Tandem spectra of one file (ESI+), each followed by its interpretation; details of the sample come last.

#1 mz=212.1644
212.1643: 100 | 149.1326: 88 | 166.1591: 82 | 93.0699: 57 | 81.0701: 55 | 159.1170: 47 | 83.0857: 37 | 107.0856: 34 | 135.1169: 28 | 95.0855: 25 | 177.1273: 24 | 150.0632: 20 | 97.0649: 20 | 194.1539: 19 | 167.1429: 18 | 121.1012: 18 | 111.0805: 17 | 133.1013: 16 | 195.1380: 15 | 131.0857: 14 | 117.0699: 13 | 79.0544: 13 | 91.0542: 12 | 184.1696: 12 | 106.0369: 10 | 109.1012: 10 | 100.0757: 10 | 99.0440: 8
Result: Ion formula C12H22NO2+; adduct and structure open. Estimated probability 1.00. It comes off at 6.8 min.
Peak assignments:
  m/z 79.0544 C6H7+ (C6H15NO2 lost)
  m/z 81.0701 C6H9+ (C6H13NO2 lost)
  m/z 83.0857 C6H11+ (C6H11NO2 lost)
  m/z 91.0542 C7H7+ (C5H15NO2 lost)
  m/z 93.0699 C7H9+ (C5H13NO2 lost)
  m/z 95.0855 C7H11+ (C5H11NO2 lost)
  m/z 97.0649 C6H9O+ (C6H13NO lost)
  m/z 99.0440 C5H7O2+ (C7H15N lost)
  m/z 100.0757 C5H10NO+ (C7H12O lost)
  m/z 107.0856 C8H11+ (C4H11NO2 lost)
  m/z 109.1012 C8H13+ (C4H9NO2 lost)
  m/z 111.0805 C7H11O+ (C5H11NO lost)
  m/z 117.0699 C9H9+ (C3H13NO2 lost)
  m/z 121.1012 C9H13+ (C3H9NO2 lost)
  m/z 131.0857 C10H11+ (C2H11NO2 lost)
  m/z 133.1013 C10H13+ (C2H9NO2 lost)
  m/z 135.1169 C10H15+ (C2H7NO2 lost)
  m/z 149.1326 C11H17+ (CH5NO2 lost)
  m/z 159.1170 C12H15+ (2 H2O + NH3 lost)
  m/z 166.1591 C11H20N+ (CH2O2 lost)
  m/z 167.1429 C11H19O+ (CH3NO lost)
  m/z 177.1273 C12H17O+ (H2O + NH3 lost)
  m/z 184.1696 C11H22NO+ (CO lost)
  m/z 194.1539 C12H20NO+ (H2O lost)
  m/z 195.1380 C12H19O2+ (NH3 lost)
  m/z 212.1643 C12H22NO2+ precursor

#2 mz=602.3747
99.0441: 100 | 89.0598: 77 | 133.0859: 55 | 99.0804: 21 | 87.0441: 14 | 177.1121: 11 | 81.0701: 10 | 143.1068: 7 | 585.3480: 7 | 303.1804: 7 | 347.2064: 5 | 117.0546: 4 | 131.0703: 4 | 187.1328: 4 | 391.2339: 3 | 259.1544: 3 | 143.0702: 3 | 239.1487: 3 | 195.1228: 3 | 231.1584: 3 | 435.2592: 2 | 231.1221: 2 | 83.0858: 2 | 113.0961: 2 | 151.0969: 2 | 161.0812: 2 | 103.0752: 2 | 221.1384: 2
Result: Likely formula C27H52O13 ([M+NH4]+, ion C27H56NO13+). Estimated probability 1.00. It comes off at 6.8 min.
Peak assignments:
  m/z 81.0701 C6H9+
  m/z 87.0441 C4H7O2+
  m/z 89.0598 C4H9O2+
  m/z 99.0441 C5H7O2+
  m/z 99.0804 C6H11O+
  m/z 117.0546 C5H9O3+
  m/z 133.0859 C6H13O3+
  m/z 143.1068 C8H15O2+
  m/z 177.1121 C8H17O4+
  m/z 303.1804 C15H27O6+
  m/z 585.3480 C27H53O13+ (NH3 lost)

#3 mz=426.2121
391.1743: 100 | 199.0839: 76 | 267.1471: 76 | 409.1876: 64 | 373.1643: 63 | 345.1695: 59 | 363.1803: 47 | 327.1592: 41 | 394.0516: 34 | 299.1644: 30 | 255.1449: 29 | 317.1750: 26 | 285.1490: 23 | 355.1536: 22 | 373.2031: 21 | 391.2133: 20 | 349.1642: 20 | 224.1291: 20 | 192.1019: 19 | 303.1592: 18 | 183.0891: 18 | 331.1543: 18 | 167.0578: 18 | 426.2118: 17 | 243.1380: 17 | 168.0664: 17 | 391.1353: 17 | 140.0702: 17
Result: Ion formula C21H32NO8+; adduct and structure open. Estimated probability 0.99. It comes off at 6.8 min.
Peak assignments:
  m/z 167.0578 C8H9NO3+•
  m/z 168.0664 C8H10NO3+
  m/z 183.0891 C9H13NO3+•
  m/z 192.1019 C11H14NO2+
  m/z 199.0839 C9H13NO4+•
  m/z 224.1291 C12H18NO3+
  m/z 243.1380 C16H19O2+ (C5H13NO6 lost)
  m/z 255.1449 C10H23O7+ (C11H9NO lost)
  m/z 267.1471 C14H21NO4+•
  m/z 285.1490 C18H21O3+ (C3H11NO5 lost)
  m/z 299.1644 C19H23O3+ (C2H9NO5 lost)
  m/z 303.1592 C18H23O4+ (C3H9NO4 lost)
  m/z 317.1750 C19H25O4+ (C2H7NO4 lost)
  m/z 327.1592 C20H23O4+ (CH9NO4 lost)
  m/z 331.1543 C19H23O5+ (C2H9NO3 lost)
  m/z 345.1695 C20H25O5+ (CH7NO3 lost)
  m/z 349.1642 C19H25O6+ (C2H7NO2 lost)
  m/z 355.1536 C21H23O5+ (H9NO3 lost)
  m/z 363.1803 C20H27O6+ (CH5NO2 lost)
  m/z 373.1643 C21H25O6+ (2 H2O + NH3 lost)
  m/z 391.1743 C21H27O7+ (H2O + NH3 lost)
  m/z 426.2118 C21H32NO8+ precursor

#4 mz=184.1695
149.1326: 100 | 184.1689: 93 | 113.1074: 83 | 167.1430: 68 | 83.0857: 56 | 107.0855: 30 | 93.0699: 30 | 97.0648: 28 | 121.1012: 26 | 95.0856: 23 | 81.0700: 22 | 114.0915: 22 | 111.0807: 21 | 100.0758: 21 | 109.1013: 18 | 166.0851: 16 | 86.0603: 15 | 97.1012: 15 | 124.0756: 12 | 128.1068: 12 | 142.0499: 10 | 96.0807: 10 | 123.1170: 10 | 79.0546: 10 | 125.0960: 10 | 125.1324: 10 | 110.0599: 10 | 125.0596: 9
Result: Ion formula C11H22NO+; adduct and structure open. Estimated probability 1.00. It comes off at 6.7 min.
Peak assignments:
  m/z 79.0546 C6H7+ (C5H15NO lost)
  m/z 81.0700 C6H9+ (C5H13NO lost)
  m/z 83.0857 C6H11+ (C5H11NO lost)
  m/z 86.0603 C4H8NO+ (C7H14 lost)
  m/z 93.0699 C7H9+ (C4H13NO lost)
  m/z 95.0856 C7H11+ (C4H11NO lost)
  m/z 96.0807 C6H10N+ (C5H12O lost)
  m/z 97.0648 C6H9O+ (C5H13N lost)
  m/z 97.1012 C7H13+ (C4H9NO lost)
  m/z 100.0758 C5H10NO+ (C6H12 lost)
  m/z 107.0855 C8H11+ (C3H11NO lost)
  m/z 109.1013 C8H13+ (C3H9NO lost)
  m/z 111.0807 C7H11O+ (C4H11N lost)
  m/z 114.0915 C6H12NO+ (C5H10 lost)
  m/z 121.1012 C9H13+ (C2H9NO lost)
  m/z 123.1170 C9H15+ (C2H7NO lost)
  m/z 125.0960 C8H13O+ (C3H9N lost)
  m/z 125.1324 C9H17+ (C2H5NO lost)
  m/z 128.1068 C7H14NO+ (C4H8 lost)
  m/z 149.1326 C11H17+ (H2O + NH3 lost)
  m/z 167.1430 C11H19O+ (NH3 lost)
  m/z 184.1689 C11H22NO+ precursor
Structure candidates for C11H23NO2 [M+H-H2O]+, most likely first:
  3-hydroxyundecanamide, CCCCCCCCC(O)CC(N)=O (0.05)
  other (0.95)

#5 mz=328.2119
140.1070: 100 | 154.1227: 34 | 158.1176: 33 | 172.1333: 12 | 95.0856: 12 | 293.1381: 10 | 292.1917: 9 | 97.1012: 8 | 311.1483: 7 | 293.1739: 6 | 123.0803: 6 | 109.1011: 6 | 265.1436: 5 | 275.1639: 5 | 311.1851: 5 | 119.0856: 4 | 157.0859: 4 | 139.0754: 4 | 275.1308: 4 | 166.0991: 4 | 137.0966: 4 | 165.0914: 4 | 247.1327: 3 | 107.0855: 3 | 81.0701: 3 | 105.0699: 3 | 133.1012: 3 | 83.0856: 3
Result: Ion formula C17H30NO5+; adduct and structure open. Estimated probability 1.00. It comes off at 6.7 min.
Peak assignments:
  m/z 95.0856 C7H11+
  m/z 97.1012 C7H13+
  m/z 109.1011 C8H13+
  m/z 119.0856 C9H11+
  m/z 123.0803 C8H11O+
  m/z 140.1070 C8H14NO+ (C9H16O4 lost)
  m/z 154.1227 C9H16NO+ (C8H14O4 lost)
  m/z 157.0859 C8H13O3+ (C9H17NO2 lost)
  m/z 158.1176 C8H16NO2+ (C9H14O3 lost)
  m/z 172.1333 C9H18NO2+ (C8H12O3 lost)
  m/z 265.1436 C15H21O4+ (C2H9NO lost)
  m/z 275.1639 C17H23O3+ (2 H2O + NH3 lost)
  m/z 292.1917 C17H26NO3+ (2 H2O lost)
  m/z 293.1739 C17H25O4+ (H2O + NH3 lost)
  m/z 311.1851 C17H27O5+ (NH3 lost)

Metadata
Source given for the study: environmental samples
MS platform: Q Exactive
Study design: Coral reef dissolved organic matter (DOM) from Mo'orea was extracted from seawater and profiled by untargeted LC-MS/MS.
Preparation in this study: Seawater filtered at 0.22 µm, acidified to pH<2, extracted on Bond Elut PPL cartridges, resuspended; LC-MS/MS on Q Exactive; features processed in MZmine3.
Material: seawater DOM (PPL extract)
Setting: coral reef, Mo'orea
Method: Q Exactive LC-MS/MS, PPL extract
Title: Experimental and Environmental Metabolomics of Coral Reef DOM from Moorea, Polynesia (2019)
